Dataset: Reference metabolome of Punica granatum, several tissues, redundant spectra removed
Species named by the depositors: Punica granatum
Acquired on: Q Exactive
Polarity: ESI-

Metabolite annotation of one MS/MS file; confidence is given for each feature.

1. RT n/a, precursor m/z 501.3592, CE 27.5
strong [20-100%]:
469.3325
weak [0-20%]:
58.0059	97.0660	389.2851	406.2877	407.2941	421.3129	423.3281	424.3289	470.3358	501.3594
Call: Assigned ions: 469.3325 C30H45O4-, 423.3281 C29H43O2-. Likely formula C31H50O5 ([M-H]-, ion C31H49O5-). Likely class: Prenol lipids. Estimated probability 0.99.

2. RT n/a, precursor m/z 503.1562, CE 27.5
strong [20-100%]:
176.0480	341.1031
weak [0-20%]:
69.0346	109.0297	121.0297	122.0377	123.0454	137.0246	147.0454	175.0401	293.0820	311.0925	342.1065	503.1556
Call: Fragments: 341.1031 C19H17O6-, 121.0297 C7H5O2-. Likely formula C25H28O11 ([M-H]-, ion C25H27O11-). Estimated probability 0.99.

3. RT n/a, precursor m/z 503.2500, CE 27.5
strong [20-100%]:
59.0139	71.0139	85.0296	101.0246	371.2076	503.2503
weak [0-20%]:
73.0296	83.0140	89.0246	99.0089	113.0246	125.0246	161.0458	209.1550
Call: Main product ions: 371.2076 C19H31O7-, 101.0246 C4H5O3-, 71.0139 C3H3O2-. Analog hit: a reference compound | CC1(C)C2CC=C(COC3OC(COC4OCC(O)(CO)C4O)C(O)C(O)C3O)C1C2 | [M-H]- | delta +58.0419 | +C3H6O. Formula C24H40O11, [M-H]-.

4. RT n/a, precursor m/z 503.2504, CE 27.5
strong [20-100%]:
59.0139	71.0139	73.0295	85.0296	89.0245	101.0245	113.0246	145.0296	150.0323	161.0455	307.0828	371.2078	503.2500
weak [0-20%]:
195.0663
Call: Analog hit: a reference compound | CC1(C)C2CC=C(COC3OC(COC4OCC(O)(CO)C4O)C(O)C(O)C3O)C1C2 | [M-H]- | delta +58.0419 | +C3H6O. Formula C24H40O11, [M-H]-. Treat the relationship as a lead only.

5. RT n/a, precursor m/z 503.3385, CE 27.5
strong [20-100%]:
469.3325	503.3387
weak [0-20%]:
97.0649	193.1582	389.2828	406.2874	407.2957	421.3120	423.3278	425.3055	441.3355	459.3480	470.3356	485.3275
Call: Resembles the [M-H]- spectrum of uncaric acid (CC1CCC2(C(=O)O)CCC3(C)C(=CCC4C5(C)CCC(O)C(C)(C)C5C(O)CC43C)C2C1(C)O, m/z 487.3429); the precursor differs by +O. So [M-H]- of C30H48O6. The scaffold is a hypothesis.

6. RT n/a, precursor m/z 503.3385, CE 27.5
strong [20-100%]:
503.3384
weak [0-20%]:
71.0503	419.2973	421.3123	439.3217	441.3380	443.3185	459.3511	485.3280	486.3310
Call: Ion formula C30H47O6-; adduct and structure open. Estimated probability 1.00.

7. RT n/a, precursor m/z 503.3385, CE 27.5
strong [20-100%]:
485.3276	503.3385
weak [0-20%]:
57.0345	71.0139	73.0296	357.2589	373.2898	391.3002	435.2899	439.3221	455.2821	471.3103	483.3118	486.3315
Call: Ion formula C30H47O6-; adduct and structure open. Likely class: Prenol lipids. Estimated probability 1.00.

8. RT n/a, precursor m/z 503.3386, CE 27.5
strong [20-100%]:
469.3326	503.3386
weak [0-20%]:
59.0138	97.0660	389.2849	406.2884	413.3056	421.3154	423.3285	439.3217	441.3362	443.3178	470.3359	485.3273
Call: Level 3: related to the [M-H]- ion of uncaric acid, CC1CCC2(C(=O)O)CCC3(C)C(=CCC4C5(C)CCC(O)C(C)(C)C5C(O)CC43C)C2C1(C)O, with +O (+15.9949 Da). Formula C30H48O6, [M-H]-. The link is tentative.

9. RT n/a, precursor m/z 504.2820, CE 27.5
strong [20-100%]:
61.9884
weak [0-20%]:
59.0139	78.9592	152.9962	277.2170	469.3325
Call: No annotation.

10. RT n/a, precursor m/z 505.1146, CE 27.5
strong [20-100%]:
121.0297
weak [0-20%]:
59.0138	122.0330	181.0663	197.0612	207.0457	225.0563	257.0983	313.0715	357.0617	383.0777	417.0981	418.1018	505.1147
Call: Ion formula probably C27H21O10-. Estimated probability 0.66.

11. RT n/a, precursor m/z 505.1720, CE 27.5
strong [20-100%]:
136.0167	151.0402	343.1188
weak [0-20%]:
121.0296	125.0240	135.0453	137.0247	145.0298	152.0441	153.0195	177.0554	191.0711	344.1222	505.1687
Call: Likely formula C25H30O11 ([M-H]-, ion C25H29O11-). Likely class: Lignan glycosides. Estimated probability 1.00.

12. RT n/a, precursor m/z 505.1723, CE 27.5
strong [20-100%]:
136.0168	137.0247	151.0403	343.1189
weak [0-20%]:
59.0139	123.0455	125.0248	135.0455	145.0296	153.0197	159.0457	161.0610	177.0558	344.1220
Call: Likely formula C25H30O11 ([M-H]-, ion C25H29O11-). Likely class: Lignan glycosides. Estimated probability 1.00.

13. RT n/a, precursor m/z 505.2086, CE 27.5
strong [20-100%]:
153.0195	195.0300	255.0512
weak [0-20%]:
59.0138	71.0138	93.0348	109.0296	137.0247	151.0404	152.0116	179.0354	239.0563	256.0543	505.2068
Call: Likely formula C26H34O10 ([M-H]-, ion C26H33O10-). Estimated probability 0.99.

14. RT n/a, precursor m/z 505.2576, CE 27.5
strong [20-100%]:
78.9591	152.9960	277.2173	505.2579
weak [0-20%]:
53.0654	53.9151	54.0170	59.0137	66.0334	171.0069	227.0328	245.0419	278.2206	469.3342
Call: Level 3: LPG 18:3 | C24H43O9P | [M-H]-.

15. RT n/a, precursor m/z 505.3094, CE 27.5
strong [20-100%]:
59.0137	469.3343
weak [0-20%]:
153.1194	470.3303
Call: Assigned ions: 469.3343 C30H45O4-, 59.0137 C2H3O2-. Ion formula C30H46ClO4-; adduct and structure open. Estimated probability 0.99.

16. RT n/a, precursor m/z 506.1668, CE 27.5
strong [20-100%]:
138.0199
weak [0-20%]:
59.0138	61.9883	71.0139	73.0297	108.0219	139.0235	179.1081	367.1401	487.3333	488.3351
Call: Ion formula probably C24H28NO11-. Estimated probability 0.82.

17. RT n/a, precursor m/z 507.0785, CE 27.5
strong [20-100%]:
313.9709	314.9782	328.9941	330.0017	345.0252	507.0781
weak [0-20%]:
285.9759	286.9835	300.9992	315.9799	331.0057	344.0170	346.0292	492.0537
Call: Likely formula C22H20O14 ([M-H]-, ion C22H19O14-). Estimated probability 0.99.

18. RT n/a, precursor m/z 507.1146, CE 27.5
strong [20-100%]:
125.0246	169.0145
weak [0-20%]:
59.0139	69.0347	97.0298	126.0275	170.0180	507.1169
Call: Likely formula C23H24O13 ([M-H]-, ion C23H23O13-). Estimated probability 0.99.

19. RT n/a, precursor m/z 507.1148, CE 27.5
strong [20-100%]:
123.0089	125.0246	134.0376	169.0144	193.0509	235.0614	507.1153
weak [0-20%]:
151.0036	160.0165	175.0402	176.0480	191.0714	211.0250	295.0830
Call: Likely formula C23H24O13 ([M-H]-, ion C23H23O13-). Estimated probability 0.94.

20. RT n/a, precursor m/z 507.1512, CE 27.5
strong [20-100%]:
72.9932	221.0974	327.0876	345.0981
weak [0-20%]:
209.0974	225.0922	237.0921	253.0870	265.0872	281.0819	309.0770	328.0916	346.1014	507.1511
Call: Likely formula C24H28O12 ([M-H]-, ion C24H27O12-). Estimated probability 0.95.
